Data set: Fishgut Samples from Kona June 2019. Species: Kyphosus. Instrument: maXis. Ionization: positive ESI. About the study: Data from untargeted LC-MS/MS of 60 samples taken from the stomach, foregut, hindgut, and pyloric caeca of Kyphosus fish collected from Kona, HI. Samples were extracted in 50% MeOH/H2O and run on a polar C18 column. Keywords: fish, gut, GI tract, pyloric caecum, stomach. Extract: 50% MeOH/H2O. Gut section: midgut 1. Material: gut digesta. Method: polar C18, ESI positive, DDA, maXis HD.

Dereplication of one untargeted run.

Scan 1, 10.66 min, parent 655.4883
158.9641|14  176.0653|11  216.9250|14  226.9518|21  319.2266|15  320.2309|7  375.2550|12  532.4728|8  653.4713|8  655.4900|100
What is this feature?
Unknown.

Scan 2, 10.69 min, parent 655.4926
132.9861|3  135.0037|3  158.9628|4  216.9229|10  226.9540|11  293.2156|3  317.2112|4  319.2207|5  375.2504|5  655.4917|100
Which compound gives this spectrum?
Unknown.

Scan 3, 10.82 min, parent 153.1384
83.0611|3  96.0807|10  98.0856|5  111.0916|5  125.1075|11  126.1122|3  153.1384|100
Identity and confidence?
Composition C9H17N2+; not identified further. Confidence 1.00.
Peaks: 83.0611 = C4H7N2+ loss of C5H10; 96.0807 = C6H10N+ loss of C3H7N; 111.0916 = C6H11N2+ loss of C3H6; 125.1075 = C7H13N2+ loss of C2H4; 153.1384 = precursor

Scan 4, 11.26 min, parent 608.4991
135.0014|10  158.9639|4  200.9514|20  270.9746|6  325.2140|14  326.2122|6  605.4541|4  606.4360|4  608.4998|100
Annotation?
Unknown.

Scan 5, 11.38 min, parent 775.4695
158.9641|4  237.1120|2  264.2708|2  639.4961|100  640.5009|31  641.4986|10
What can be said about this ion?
Unknown.

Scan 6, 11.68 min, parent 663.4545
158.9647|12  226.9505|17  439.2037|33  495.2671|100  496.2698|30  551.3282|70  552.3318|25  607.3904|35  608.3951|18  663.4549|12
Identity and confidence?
[M+H]+, C42H63O4P, CC(C)(C)c1ccc(OP(=O)(Oc2ccc(C(C)(C)C)cc2C(C)(C)C)Oc2ccc(C(C)(C)C)cc2C(C)(C)C)c(C(C)(C)C)c1, Tris(2,4-di-tert-butylphenyl)phosphate [level 2].
Peaks: 439.2037 = C26H32O4P+; 495.2671 = C30H40O4P+; 551.3282 = C34H48O4P+; 607.3904 = C38H56O4P+ loss of C4H8; 663.4549 = precursor
